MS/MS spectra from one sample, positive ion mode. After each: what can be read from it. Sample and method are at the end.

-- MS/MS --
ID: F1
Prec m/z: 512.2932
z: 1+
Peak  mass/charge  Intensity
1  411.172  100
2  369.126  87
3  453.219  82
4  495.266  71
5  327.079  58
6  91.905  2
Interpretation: C30H43NO4P+; most likely C30H39O4P as [M+NH4]+. No structure assigned. Elutes at 547 s.
Ranked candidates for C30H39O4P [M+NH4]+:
  bis[2,4-di(propan-2-yl)phenyl] phenyl phosphate, CC(C)c1ccc(OP(=O)(Oc2ccccc2)Oc2ccc(C(C)C)cc2C(C)C)c(C(C)C)c1: 0.21
  bis[2,6-di(propan-2-yl)phenyl] phenyl phosphate, CC(C)c1cccc(C(C)C)c1OP(=O)(Oc1ccccc1)Oc1c(C(C)C)cccc1C(C)C: 0.12
  other: 0.67
Peak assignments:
  327.079 C18H16O4P+
  369.126 C21H22O4P+
  411.172 C24H28O4P+
  453.219 C27H34O4P+ (loss of C3H9N)
  495.266 C30H40O4P+ (loss of NH3)

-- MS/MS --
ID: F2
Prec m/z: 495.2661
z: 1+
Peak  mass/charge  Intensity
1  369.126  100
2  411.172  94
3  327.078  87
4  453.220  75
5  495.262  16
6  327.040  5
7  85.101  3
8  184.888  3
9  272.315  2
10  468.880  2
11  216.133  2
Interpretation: C30H40O4P+; most likely C30H39O4P as [M+H]+. No structure assigned. Elutes at 548 s.
Ranked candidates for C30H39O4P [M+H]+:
  bis[2,6-di(propan-2-yl)phenyl] phenyl phosphate, CC(C)c1cccc(C(C)C)c1OP(=O)(Oc1ccccc1)Oc1c(C(C)C)cccc1C(C)C: 0.25
  bis[2,4-di(propan-2-yl)phenyl] phenyl phosphate, CC(C)c1ccc(OP(=O)(Oc2ccccc2)Oc2ccc(C(C)C)cc2C(C)C)c(C(C)C)c1: 0.13
  CC(C)c1ccc(OP(=O)(Oc2ccccc2)Oc2ccc(C(C)C)c(C(C)C)c2)cc1C(C)C (in silico): 0.03
  other: 0.59
Peak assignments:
  327.078 C18H16O4P+
  369.126 C21H22O4P+
  411.172 C24H28O4P+ (loss of C6H12)
  453.220 C27H34O4P+ (loss of C3H6)
  495.262 C30H40O4P+ (precursor)

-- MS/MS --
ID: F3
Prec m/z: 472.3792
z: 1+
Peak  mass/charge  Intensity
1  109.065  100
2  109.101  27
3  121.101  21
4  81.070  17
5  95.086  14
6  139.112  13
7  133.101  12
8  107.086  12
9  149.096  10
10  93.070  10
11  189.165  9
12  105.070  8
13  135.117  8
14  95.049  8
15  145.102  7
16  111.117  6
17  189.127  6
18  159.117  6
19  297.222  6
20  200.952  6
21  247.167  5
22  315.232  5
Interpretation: C30H50NO3+; most likely C30H46O3 as [M+NH4]+. No structure assigned. Elutes at 550 s.
Peak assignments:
  81.070 C6H9+
  93.070 C7H9+
  95.049 C6H7O+
  95.086 C7H11+
  105.070 C8H9+
  107.086 C8H11+
  109.065 C7H9O+
  109.101 C8H13+
  111.117 C8H15+
  133.101 C10H13+
  135.117 C10H15+
  139.112 C9H15O+
  145.102 C11H13+
  149.096 C10H13O+
  159.117 C12H15+
  189.127 C13H17O+
  189.165 C14H21+
  297.222 C21H29O+
  315.232 C21H31O2+

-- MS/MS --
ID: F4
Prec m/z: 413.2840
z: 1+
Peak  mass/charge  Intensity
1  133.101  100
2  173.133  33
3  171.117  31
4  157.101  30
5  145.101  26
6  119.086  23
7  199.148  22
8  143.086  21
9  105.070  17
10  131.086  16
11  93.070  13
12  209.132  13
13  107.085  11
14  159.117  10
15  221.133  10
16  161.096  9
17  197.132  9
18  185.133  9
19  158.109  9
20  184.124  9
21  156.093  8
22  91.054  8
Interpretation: Formula only (level 4): ion C30H37O+; adduct uncertain. Elutes at 551 s.
Peak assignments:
  91.054 C7H7+
  93.070 C7H9+
  105.070 C8H9+
  107.085 C8H11+
  119.086 C9H11+
  131.086 C10H11+
  133.101 C10H13+
  143.086 C11H11+
  145.101 C11H13+
  157.101 C12H13+
  159.117 C12H15+
  161.096 C11H13O+
  171.117 C13H15+
  173.133 C13H17+
  185.133 C14H17+
  197.132 C15H17+
  199.148 C15H19+
  209.132 C16H17+
  221.133 C17H17+

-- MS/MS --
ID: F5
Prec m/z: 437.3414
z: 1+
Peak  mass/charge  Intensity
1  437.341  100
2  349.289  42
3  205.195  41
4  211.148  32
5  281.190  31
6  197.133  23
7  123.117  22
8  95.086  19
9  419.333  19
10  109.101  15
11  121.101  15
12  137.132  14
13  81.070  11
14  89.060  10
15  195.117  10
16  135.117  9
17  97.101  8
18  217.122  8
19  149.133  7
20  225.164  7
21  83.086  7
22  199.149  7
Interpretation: Tentative composition C30H45O2+. Elutes at 554 s.
Peak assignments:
  81.070 C6H9+
  83.086 C6H11+
  95.086 C7H11+
  97.101 C7H13+
  109.101 C8H13+
  123.117 C9H15+
  135.117 C10H15+
  137.132 C10H17+
  149.133 C11H17+
  195.117 C15H15+
  197.133 C15H17+
  199.149 C15H19+
  205.195 C15H25+
  211.148 C16H19+
  217.122 C14H17O2+
  225.164 C17H21+
  281.190 C20H25O+
  349.289 C26H37+ (loss of C4H8O2)
  419.333 C30H43O+ (loss of H2O)
  437.341 C30H45O2+ (precursor)

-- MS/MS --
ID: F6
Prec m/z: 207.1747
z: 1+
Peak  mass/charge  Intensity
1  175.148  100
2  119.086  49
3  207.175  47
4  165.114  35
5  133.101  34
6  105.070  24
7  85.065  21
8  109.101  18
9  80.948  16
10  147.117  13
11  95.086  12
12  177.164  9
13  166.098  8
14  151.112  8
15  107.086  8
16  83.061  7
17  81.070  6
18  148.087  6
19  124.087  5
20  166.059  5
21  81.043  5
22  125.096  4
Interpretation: Composition C14H23O+; not identified further. Elutes at 558 s.
Peak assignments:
  81.070 C6H9+
  85.065 C5H9O+
  95.086 C7H11+
  105.070 C8H9+
  107.086 C8H11+
  109.101 C8H13+ (loss of C6H10O)
  119.086 C9H11+ (loss of C5H12O)
  125.096 C8H13O+ (loss of C6H10)
  133.101 C10H13+ (loss of C4H10O)
  147.117 C11H15+ (loss of C3H8O)
  151.112 C10H15O+ (loss of C4H8)
  175.148 C13H19+ (loss of CH4O)
  177.164 C13H21+ (loss of CH2O)
  207.175 C14H23O+ (precursor)

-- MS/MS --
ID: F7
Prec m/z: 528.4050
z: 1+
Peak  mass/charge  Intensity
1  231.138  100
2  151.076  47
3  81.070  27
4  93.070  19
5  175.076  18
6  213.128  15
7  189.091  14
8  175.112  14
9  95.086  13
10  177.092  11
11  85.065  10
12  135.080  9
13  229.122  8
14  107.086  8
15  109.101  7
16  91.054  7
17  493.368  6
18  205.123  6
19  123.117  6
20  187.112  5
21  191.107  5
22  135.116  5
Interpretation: Composition C33H54NO4+; not identified further. Elutes at 560 s.
Peak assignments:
  81.070 C6H9+
  85.065 C5H9O+
  91.054 C7H7+
  93.070 C7H9+
  95.086 C7H11+
  107.086 C8H11+
  109.101 C8H13+
  123.117 C9H15+
  135.080 C9H11O+
  135.116 C10H15+
  151.076 C9H11O2+
  175.076 C11H11O2+
  175.112 C12H15O+
  177.092 C11H13O2+
  187.112 C13H15O+
  189.091 C12H13O2+
  191.107 C12H15O2+
  205.123 C13H17O2+
  213.128 C15H17O+
  229.122 C15H17O2+
  231.138 C15H19O2+
  493.368 C33H49O3+ (loss of H2O + NH3)

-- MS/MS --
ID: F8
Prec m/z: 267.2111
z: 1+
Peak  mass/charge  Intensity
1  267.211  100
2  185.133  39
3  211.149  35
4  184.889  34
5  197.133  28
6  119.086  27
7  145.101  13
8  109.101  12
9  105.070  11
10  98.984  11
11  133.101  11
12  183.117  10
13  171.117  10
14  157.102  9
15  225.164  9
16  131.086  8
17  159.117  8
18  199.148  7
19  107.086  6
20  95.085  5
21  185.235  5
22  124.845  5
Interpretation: Composition C20H27+; not identified further. Elutes at 562 s.
Peak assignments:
  95.085 C7H11+
  105.070 C8H9+
  107.086 C8H11+
  109.101 C8H13+
  119.086 C9H11+
  131.086 C10H11+
  133.101 C10H13+
  145.101 C11H13+
  157.102 C12H13+
  159.117 C12H15+
  171.117 C13H15+ (loss of C7H12)
  183.117 C14H15+ (loss of C6H12)
  185.133 C14H17+ (loss of C6H10)
  197.133 C15H17+ (loss of C5H10)
  199.148 C15H19+ (loss of C5H8)
  211.149 C16H19+ (loss of C4H8)
  225.164 C17H21+ (loss of C3H6)
  267.211 C20H27+ (precursor)

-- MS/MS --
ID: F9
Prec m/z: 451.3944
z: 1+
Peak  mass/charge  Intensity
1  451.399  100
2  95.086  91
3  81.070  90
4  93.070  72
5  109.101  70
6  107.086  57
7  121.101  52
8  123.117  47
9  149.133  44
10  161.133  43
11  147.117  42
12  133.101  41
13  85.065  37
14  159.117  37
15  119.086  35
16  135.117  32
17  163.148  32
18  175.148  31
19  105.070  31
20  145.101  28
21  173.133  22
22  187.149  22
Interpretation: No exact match. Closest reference: Protopanaxadiol, CC(C)=CCCC(C)(O)C1CCC2(C)C1C(O)CC1C3(C)CCC(O)C(C)(C)C3CCC12C ([M+H-2H2O]+ 425.3778), shifted by +26.0157 (+C2H2). That gives C32H51O+. Suggests C2H2 more (two carbons and a double bond). The formula is firmer than the structure. Elutes at 563 s.
Peak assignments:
  81.070 C6H9+
  93.070 C7H9+
  95.086 C7H11+
  105.070 C8H9+
  107.086 C8H11+
  109.101 C8H13+
  119.086 C9H11+
  123.117 C9H15+
  133.101 C10H13+
  135.117 C10H15+
  145.101 C11H13+
  147.117 C11H15+
  149.133 C11H17+
  159.117 C12H15+
  161.133 C12H17+
  163.148 C12H19+
  173.133 C13H17+
  175.148 C13H19+
  187.149 C14H19+
  451.399 C32H51O+ (precursor)

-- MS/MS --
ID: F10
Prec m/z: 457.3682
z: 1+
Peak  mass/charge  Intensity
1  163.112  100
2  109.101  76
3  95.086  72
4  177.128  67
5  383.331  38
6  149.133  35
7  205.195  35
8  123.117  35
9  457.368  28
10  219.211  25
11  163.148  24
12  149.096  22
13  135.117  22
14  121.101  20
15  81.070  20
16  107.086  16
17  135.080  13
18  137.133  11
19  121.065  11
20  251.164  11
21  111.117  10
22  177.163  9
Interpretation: Composition C30H49O3+; not identified further. Elutes at 565 s.
Peak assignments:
  81.070 C6H9+
  95.086 C7H11+
  107.086 C8H11+
  109.101 C8H13+
  111.117 C8H15+
  121.065 C8H9O+
  123.117 C9H15+
  135.080 C9H11O+
  135.117 C10H15+
  137.133 C10H17+
  149.096 C10H13O+
  149.133 C11H17+
  163.112 C11H15O+
  163.148 C12H19+
  177.128 C12H17O+
  177.163 C13H21+
  205.195 C15H25+
  219.211 C16H27+
  251.164 C15H23O3+
  383.331 C27H43O+ (loss of C3H6O2)
  457.368 C30H49O3+ (precursor)

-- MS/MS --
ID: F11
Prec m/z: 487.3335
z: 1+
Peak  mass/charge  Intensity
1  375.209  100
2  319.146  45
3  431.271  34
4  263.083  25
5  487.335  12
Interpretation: C30H48O3P+; most likely C30H47O3P as [M+H]+. No structure assigned. Likely class: Benzene and substituted derivatives. Elutes at 566 s.
Ranked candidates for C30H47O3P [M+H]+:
  CCP(=O)(Oc1ccc(C(C)(C)C)cc1C(C)(C)C)Oc1ccc(C(C)(C)C)cc1C(C)(C)C (in silico): 0.08
  bis(2,4-ditert-butyl-6-methylphenyl) hydrogen phosphite, Cc1cc(C(C)(C)C)cc(C(C)(C)C)c1OP(O)Oc1c(C)cc(C(C)(C)C)cc1C(C)(C)C: 0.06
  bis(2,4-ditert-butylphenyl) ethyl phosphite, CCOP(Oc1ccc(C(C)(C)C)cc1C(C)(C)C)Oc1ccc(C(C)(C)C)cc1C(C)(C)C: 0.04
  bis(2,6-ditert-butyl-4-methylphenyl) hydrogen phosphite, Cc1cc(C(C)(C)C)c(OP(O)Oc2c(C(C)(C)C)cc(C)cc2C(C)(C)C)c(C(C)(C)C)c1: 0.04
  other: 0.78
Peak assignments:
  263.083 C14H16O3P+
  319.146 C18H24O3P+
  375.209 C22H32O3P+
  431.271 C26H40O3P+ (loss of C4H8)
  487.335 C30H48O3P+ (precursor)

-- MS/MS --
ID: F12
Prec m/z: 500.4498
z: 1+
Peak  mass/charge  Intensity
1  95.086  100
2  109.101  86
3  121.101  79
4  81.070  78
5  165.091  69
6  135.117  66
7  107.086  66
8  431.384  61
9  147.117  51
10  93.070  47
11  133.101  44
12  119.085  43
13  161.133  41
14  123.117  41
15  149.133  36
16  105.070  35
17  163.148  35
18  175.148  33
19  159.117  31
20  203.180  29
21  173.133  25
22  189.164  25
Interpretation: C33H58NO2+; most likely C33H54O2 as [M+NH4]+. No structure assigned. Likely class: Prenol lipids. Elutes at 573 s.
Peak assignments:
  81.070 C6H9+
  93.070 C7H9+
  95.086 C7H11+
  105.070 C8H9+
  107.086 C8H11+
  109.101 C8H13+
  119.085 C9H11+
  123.117 C9H15+
  133.101 C10H13+
  135.117 C10H15+
  147.117 C11H15+
  149.133 C11H17+
  159.117 C12H15+
  161.133 C12H17+
  163.148 C12H19+
  165.091 C10H13O2+
  173.133 C13H17+
  175.148 C13H19+
  189.164 C14H21+
  203.180 C15H23+

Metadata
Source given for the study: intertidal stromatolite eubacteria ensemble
Mass spectrometer: Q Exactive
Preparation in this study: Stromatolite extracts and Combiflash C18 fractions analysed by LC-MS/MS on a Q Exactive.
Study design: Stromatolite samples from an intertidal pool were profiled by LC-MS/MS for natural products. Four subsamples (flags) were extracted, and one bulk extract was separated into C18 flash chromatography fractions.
Setting: intertidal pool
Project: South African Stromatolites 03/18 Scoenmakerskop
